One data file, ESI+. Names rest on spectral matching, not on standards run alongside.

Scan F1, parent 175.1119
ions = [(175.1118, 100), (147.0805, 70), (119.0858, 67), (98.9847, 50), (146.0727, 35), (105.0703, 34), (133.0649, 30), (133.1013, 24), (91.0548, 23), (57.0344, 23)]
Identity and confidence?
Peaks explained: 147.0805 C10H11O+, 133.0649 C9H9O+, 119.0858 C9H11+, 105.0703 C8H9+. The ion is C12H15O+. Collision energy 27.5.

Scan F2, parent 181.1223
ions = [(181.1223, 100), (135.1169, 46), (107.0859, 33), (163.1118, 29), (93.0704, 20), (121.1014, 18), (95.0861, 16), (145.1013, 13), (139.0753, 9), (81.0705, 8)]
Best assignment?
The precursor loses H2O (water) to 163.1118, CH2O2 (formic acid (or H2O + CO)) to 135.1169, C3H6O2 (methyl acetate or propionic acid) to 107.0859. [M+H]+ of Dihydroactinidiolide (C11H16O2); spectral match. CC1(C)CCCC2(C)OC(=O)C=C12. Collision energy 27.5.

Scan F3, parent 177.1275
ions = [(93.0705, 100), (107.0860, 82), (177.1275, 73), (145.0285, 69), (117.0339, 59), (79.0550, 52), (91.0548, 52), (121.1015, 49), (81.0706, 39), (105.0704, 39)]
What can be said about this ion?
Main product ions: 107.0860 C8H11+, 93.0705 C7H9+, 79.0550 C6H7+. The ion is C12H17O+. Collision energy 27.5.

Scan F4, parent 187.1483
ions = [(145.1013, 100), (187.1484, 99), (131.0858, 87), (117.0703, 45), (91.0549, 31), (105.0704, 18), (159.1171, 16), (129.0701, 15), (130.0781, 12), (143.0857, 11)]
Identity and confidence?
Fragment formulas: 145.1013 C11H13+, 131.0858 C10H11+. The ion is C14H19+. Collision energy 27.5.

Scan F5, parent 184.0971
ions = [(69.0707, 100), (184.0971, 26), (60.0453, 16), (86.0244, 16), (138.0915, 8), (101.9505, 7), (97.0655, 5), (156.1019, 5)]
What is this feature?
Fragments: 138.0915 C8H12NO+, 86.0244 C3H4NO2+, 69.0707 C5H9+, 60.0453 C2H6NO+. The ion is C9H14NO3+. Collision energy 27.5.

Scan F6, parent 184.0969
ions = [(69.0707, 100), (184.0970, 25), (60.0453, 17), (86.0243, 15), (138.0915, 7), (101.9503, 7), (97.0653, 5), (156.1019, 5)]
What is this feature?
The ion is C9H14NO3+. Collision energy 27.5.

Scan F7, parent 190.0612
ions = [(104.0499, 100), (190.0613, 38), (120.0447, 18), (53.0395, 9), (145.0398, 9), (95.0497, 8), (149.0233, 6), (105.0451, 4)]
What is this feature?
Peaks explained: 120.0447 C7H6NO+, 104.0499 C7H6N+. The ion is C9H8N3O2+. Collision energy 27.5.

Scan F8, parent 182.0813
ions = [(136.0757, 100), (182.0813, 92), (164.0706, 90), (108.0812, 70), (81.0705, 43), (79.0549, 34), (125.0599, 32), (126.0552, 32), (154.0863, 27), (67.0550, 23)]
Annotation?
Peaks explained: 164.0706 C9H10NO2+, 136.0757 C8H10NO+, 108.0812 C7H10N+, 81.0705 C6H9+. Ion C9H12NO3+, likely [M+H]+ of C9H11NO3; structure open. Collision energy 27.5.

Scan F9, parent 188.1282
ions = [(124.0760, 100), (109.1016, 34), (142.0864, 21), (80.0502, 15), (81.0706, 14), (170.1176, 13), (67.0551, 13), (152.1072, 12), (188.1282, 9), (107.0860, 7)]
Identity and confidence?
Assigned ions: 142.0864 C7H12NO2+, 124.0760 C7H10NO+, 109.1016 C8H13+, 80.0502 C5H6N+. Ion C9H18NO3+, likely [M+H]+ of C9H17NO3; structure open. Collision energy 27.5.

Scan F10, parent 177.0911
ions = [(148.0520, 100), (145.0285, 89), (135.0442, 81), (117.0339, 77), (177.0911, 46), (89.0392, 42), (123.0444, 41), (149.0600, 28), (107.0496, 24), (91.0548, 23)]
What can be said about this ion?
Fragments: 135.0442 C8H7O2+, 117.0339 C8H5O+, 89.0392 C7H5+. The ion is C11H13O2+. Collision energy 27.5.

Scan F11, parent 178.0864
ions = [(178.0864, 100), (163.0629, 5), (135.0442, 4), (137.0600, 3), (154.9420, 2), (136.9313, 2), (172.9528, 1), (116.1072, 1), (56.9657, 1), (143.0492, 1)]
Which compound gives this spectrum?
Fragment formulas: 143.0492 C10H7O+, 137.0600 C8H9O2+, 135.0442 C8H7O2+. The ion is C10H12NO2+. Collision energy 27.5.

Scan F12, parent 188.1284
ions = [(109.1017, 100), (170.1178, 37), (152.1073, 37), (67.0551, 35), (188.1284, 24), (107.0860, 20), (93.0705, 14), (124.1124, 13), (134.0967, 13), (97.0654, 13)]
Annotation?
Main product ions: 170.1178 C9H16NO2+, 152.1073 C9H14NO+, 109.1017 C8H13+, 67.0551 C5H7+. The ion is C9H18NO3+. Collision energy 27.5.

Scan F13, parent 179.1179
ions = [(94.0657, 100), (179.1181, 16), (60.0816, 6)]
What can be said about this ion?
Fragments: 94.0657 C6H8N+, 60.0816 C3H10N+. The ion is C10H15N2O+. Collision energy 27.5.

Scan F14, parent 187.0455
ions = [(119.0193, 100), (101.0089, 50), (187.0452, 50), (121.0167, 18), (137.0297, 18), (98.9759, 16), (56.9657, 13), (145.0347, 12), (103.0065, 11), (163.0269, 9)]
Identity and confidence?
No annotation. Collision energy 27.5.

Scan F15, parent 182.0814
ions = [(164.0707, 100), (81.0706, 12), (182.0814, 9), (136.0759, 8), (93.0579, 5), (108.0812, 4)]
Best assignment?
Peaks explained: 164.0707 C9H10NO2+, 136.0759 C8H10NO+, 108.0812 C7H10N+, 81.0706 C6H9+. The ion is C9H12NO3+. Collision energy 27.5.

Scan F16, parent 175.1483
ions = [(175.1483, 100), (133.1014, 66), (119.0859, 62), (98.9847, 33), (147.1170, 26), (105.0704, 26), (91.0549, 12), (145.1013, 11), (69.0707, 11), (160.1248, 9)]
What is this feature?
The ion is C13H19+. Collision energy 27.5.
Candidates for C13H20O [M+H-H2O]+, with the chance of each: 2,5,5-trimethyl-1,3,6,7-tetrahydronaphthalen-2-ol, CC1(O)CC=C2C(=CCCC2(C)C)C1: 0.12; CC1=CC2=CC(O)CC(C)(C)C2CC1 (in silico): 0.03; none of these: 0.85

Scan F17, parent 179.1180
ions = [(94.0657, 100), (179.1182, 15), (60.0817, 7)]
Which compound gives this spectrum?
Main product ions: 94.0657 C6H8N+, 60.0817 C3H10N+. The ion is C10H15N2O+. Collision energy 27.5.

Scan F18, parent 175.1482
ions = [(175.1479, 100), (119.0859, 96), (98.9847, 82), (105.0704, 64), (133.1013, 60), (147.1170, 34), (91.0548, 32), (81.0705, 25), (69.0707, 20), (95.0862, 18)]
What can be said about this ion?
Peaks explained: 119.0859 C9H11+, 105.0704 C8H9+. The ion is C13H19+. Collision energy 27.5.
Candidates for C13H20O [M+H-H2O]+, with the chance of each: Ionone, CC(=O)C=CC1C(C)=CCCC1(C)C: 0.10; 2,4,7-Tridecatrienal, CCCCCC=CCC=CC=CC=O: 0.06; CCC=CC=CC=CC=CC(O)CC (in silico): 0.04; 6-prop-1-en-2-yl-2,3,4,4a,5,6,7,8-octahydronaphthalen-2-ol, C=C(C)C1CCC2=CC(O)CCC2C1: 0.04; C=CC=CCC(O)C=CC=CCCC (in silico): 0.03; none of these: 0.73

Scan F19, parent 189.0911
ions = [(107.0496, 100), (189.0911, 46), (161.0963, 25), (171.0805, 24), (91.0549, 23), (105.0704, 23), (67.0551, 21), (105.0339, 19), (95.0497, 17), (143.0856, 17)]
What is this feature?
The ion is C12H13O2+. Collision energy 27.5.

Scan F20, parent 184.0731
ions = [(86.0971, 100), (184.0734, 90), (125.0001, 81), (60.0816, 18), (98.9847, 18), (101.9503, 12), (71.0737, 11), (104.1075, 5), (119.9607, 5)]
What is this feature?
Assigned ions: 125.0001 C2H6O4P+, 86.0971 C5H12N+, 60.0816 C3H10N+. [M]+ of Phosphocholine (C5H15NO4P); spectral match. C(COP(=O)(O)O)[N+](C)(C)C. Collision energy 27.5.

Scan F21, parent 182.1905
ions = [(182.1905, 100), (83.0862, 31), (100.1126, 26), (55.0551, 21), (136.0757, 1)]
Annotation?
The ion is C12H24N+. Collision energy 27.5.

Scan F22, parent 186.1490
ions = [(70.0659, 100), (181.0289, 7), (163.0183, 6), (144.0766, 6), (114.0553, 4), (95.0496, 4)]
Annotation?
Peaks explained: 114.0553 C5H8NO2+, 95.0496 C6H7O+, 70.0659 C4H8N+. Ion C10H20NO2+, likely [M+H]+ of C10H19NO2; structure open. Collision energy 27.5.

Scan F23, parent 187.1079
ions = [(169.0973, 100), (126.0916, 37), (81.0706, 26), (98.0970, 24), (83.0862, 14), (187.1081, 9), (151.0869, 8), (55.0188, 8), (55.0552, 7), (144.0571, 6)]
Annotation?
Peaks explained: 169.0973 C8H13N2O2+, 126.0916 C7H12NO+, 98.0970 C6H12N+, 81.0706 C6H9+. Ion C8H15N2O3+, likely [M+H]+ of C8H14N2O3; structure open. Collision energy 27.5.
Candidates for C8H14N2O3 [M+H]+, with the chance of each: 4-(5-methyl-2-oxoimidazolidin-4-yl)butanoic acid, CC1NC(=O)NC1CCCC(=O)O: 0.28; none of these: 0.72

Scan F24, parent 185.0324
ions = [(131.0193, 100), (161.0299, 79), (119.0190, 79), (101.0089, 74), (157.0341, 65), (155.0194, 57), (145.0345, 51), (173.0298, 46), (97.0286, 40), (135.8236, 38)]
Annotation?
No confident match or formula. Collision energy 27.5.

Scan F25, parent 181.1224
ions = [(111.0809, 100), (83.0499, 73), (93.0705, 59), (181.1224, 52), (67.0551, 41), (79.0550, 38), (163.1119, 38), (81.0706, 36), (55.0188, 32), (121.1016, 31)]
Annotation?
Main product ions: 111.0809 C7H11O+, 93.0705 C7H9+, 83.0499 C5H7O+, 67.0551 C5H7+. The ion is C11H17O2+. Collision energy 27.5.

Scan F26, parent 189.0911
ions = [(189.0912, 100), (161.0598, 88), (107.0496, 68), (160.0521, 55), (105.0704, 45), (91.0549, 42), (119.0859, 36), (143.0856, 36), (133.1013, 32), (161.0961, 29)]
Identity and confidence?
Main product ions: 161.0598 C10H9O2+, 107.0496 C7H7O+, 105.0704 C8H9+, 91.0549 C7H7+. The ion is C12H13O2+. Collision energy 27.5.

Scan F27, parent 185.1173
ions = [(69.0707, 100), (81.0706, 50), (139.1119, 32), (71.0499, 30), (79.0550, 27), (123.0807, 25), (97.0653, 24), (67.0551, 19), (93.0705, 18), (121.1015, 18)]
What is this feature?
Main product ions: 139.1119 C9H15O+, 123.0807 C8H11O+, 81.0706 C6H9+, 79.0550 C6H7+, 71.0499 C4H7O+, 69.0707 C5H9+. The ion is C10H17O3+. Collision energy 27.5.

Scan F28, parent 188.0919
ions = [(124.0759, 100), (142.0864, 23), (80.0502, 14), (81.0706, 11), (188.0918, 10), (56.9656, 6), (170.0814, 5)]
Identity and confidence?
Main product ions: 142.0864 C7H12NO2+, 124.0759 C7H10NO+, 80.0502 C5H6N+. Ion C8H14NO4+, likely [M+H]+ of C8H13NO4; structure open. Collision energy 27.5.
Candidates for C8H13NO4 [M+H]+, with the chance of each: 5-(2-carboxyethyl)pyrrolidine-2-carboxylic acid, O=C(O)CCC1CCC(C(=O)O)N1: 0.35; 4-(2-carboxyethyl)pyrrolidine-2-carboxylic acid, O=C(O)CCC1CNC(C(=O)O)C1: 0.04; none of these: 0.61

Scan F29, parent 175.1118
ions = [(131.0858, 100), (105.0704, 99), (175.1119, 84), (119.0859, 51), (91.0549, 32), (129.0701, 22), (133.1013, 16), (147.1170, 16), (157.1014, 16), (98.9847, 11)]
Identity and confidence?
Main product ions: 133.1013 C10H13+, 131.0858 C10H11+, 129.0701 C10H9+, 119.0859 C9H11+, 105.0704 C8H9+, 91.0549 C7H7+. The ion is C12H15O+. Collision energy 27.5.

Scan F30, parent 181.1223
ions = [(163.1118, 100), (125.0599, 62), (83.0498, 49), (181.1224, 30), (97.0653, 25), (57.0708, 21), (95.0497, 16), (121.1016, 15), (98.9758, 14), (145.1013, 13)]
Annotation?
Main product ions: 163.1118 C11H15O+, 125.0599 C7H9O2+. Ion C11H17O2+, likely [M+H]+ of C11H16O2; structure open. Collision energy 27.5.

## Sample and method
Organism listed for the study: Adiantum capillus-veneris
Mass spectrometer: Q Exactive
Project: Reference metabolome of Adiantum capillus-veneris, several tissues, redundant spectra removed
